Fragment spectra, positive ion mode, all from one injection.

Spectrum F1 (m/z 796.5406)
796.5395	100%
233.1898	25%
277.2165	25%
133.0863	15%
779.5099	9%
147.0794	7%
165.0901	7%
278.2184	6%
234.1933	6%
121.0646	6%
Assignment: The ion is C40H78NO14+. Estimated probability 0.92. tR 5.3 min.
Fragment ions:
796.5395 = C40H78NO14+ precursor
277.2165 = C18H29O2+
233.1898 = C16H25O+
133.0863 = C6H13O3+
121.0646 = C8H9O+

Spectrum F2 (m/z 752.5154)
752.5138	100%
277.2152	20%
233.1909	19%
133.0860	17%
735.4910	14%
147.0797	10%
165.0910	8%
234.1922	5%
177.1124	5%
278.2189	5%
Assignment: Ion C38H74NO13+, likely [M+NH4]+ of C38H70O13; structure open. Estimated probability 0.97. tR 5.3 min.
Fragment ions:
752.5138 = C38H74NO13+ precursor
735.4910 = C38H71O13+
277.2152 = C18H29O2+
233.1909 = C16H25O+
177.1124 = C8H17O4+
165.0910 = C10H13O2+
133.0860 = C6H13O3+
Structure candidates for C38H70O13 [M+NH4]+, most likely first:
CC(C)(C)CC(C)(C)c1ccc(OCCOCCOCCOCCOCCOCCOCCOCCOCCOCCOCCOCCO)cc1 0.48
CCCCCCCCc1ccc(OCCOCCOCCOCCOCCOCCOCCOCCOCCOCCOCCOCCO)cc1 0.12
not listed 0.40

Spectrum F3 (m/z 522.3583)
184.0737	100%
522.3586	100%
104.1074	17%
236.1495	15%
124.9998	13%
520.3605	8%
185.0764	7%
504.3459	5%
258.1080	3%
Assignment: LPC 18:1, C26H52NO7P, [M+H]+; lysophosphatidylcholine by its class-specific fragments. Double-bond position and branching are not determined. tR 5.5 min.
Fragment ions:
522.3586 = C26H53NO7P+ precursor
504.3459 = C26H51NO6P+
184.0737 = C5H15NO4P+
124.9998 = C2H6O4P+
104.1074 = C5H14NO+

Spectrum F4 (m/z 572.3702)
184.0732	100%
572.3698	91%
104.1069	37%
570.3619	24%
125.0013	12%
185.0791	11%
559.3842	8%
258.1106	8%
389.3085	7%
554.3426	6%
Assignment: Lipid: LPC 22:4 (C30H54NO7P, [M+H]+). tR 5.7 min.
Fragment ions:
572.3698 = C30H55NO7P+ precursor
258.1106 = C8H21NO6P+
184.0732 = C5H15NO4P+
125.0013 = C2H6O4P+
104.1069 = C5H14NO+

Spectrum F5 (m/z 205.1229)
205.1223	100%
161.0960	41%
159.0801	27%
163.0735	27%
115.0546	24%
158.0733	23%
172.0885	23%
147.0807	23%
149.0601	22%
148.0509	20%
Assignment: The ion is C13H17O2+. Estimated probability 1.00. tR 5.9 min.
Fragment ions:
205.1223 = C13H17O2+ precursor
172.0885 = C12H12O+•
161.0960 = C11H13O+
159.0801 = C11H11O+
158.0733 = C11H10O+•
149.0601 = C9H9O2+
147.0807 = C10H11O+
115.0546 = C9H7+

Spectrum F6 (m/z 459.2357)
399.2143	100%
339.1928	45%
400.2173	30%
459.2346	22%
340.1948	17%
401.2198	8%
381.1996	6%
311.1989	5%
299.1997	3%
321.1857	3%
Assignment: Ion C24H36NaO7+, likely [M+Na]+ of C24H36O7; structure open. Likely class: Prenol lipids. Estimated probability 0.96. tR 5.9 min.
Fragment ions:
459.2346 = C24H36NaO7+ precursor
399.2143 = C22H32NaO5+
339.1928 = C20H28NaO3+
311.1989 = C19H28NaO2+

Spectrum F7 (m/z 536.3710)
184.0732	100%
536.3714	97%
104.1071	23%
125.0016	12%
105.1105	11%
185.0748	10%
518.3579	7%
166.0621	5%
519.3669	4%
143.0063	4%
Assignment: Fragments are those of a lysophosphatidylcholine. Mass fits LPC 19:1, C27H54NO7P, as [M+H]+. Double-bond position and branching are not determined. tR 6.1 min.
Fragment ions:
536.3714 = C27H55NO7P+ precursor
184.0732 = C5H15NO4P+
104.1071 = C5H14NO+

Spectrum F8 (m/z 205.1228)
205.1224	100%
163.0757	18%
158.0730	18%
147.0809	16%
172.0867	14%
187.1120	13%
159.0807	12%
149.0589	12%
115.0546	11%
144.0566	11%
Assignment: The ion is C13H17O2+. Estimated probability 1.00. tR 6.4 min.
Fragment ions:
205.1224 = C13H17O2+ precursor
187.1120 = C13H15O+
163.0757 = C10H11O2+
159.0807 = C11H11O+
158.0730 = C11H10O+•
147.0809 = C10H11O+
144.0566 = C10H8O+•
115.0546 = C9H7+

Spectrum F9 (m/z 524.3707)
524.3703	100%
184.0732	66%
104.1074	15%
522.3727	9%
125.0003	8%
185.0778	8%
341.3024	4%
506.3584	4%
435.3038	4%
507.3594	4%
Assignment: [M+H]+ of LPC 18:0, C26H54NO7P (rule-based lipid annotation). The spectrum gives chain length, not branching or attachment site. tR 6.4 min.
Fragment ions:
524.3703 = C26H55NO7P+ precursor
435.3038 = C26H44O3P+
184.0732 = C5H15NO4P+
125.0003 = C2H6O4P+
104.1074 = C5H14NO+

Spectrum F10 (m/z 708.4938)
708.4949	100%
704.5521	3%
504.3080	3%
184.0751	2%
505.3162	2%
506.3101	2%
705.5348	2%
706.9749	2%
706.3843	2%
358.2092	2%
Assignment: ether phosphatidylcholine; PC O-32:6; C40H70NO7P; [M+H]+. Only the total of carbons and double bonds is known. tR 6.9 min.
Fragment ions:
708.4949 = C40H71NO7P+ precursor
504.3080 = C25H47NO7P+

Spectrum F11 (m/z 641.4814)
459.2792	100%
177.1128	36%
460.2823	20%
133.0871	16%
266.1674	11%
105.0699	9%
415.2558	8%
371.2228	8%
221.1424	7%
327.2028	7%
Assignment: Ion C33H69O11+, likely [M+H]+ of C33H68O11; structure open. Estimated probability 0.92. tR 6.9 min.
Fragment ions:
459.2792 = C20H43O11+
415.2558 = C18H39O10+
327.2028 = C14H31O8+
266.1674 = C19H22O+•
177.1128 = C8H17O4+
133.0871 = C6H13O3+
105.0699 = C8H9+
Structure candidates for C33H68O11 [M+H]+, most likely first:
CCCCCCCCCCCC(C)OCCOCCOCCOCCOCCOCCOCCOCCOCCOCCO 0.24
C13-Alcohol-10-ethoxylate, CCCCCCCCCCCCCOCCOCCOCCOCCOCCOCCOCCOCCOCCOCCO 0.04
not listed 0.72

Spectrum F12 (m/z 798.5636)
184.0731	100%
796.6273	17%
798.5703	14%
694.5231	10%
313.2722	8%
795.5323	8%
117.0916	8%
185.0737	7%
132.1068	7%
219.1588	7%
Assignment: Ion C44H81NO9P+, likely [M+H]+ of C44H80NO9P; structure open. Likely class: Glycerophospholipids. Estimated probability 0.91. tR 10.1 min.
Fragment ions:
798.5703 = C44H81NO9P+ precursor
219.1588 = C11H23O4+
184.0731 = C5H15NO4P+
117.0916 = C6H13O2+

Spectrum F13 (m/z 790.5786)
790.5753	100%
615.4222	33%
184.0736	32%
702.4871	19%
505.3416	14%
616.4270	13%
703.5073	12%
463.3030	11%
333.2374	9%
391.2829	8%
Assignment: Lipid: PC O-38:7 (C46H80NO7P, [M+H]+). Only the total of carbons and double bonds is known. tR 10.3 min.
Fragment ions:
790.5753 = C46H81NO7P+ precursor
703.5073 = C42H72O6P+
702.4871 = C41H69NO6P+
615.4222 = C37H60O5P+
391.2829 = C24H39O4+
184.0736 = C5H15NO4P+

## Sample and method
Source: Cyanobacteria
Acquired on: maXis
Study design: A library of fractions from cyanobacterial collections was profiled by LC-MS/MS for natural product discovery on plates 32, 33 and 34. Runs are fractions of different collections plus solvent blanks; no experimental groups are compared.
Study: Cyanobacteria Plate 32 33 34
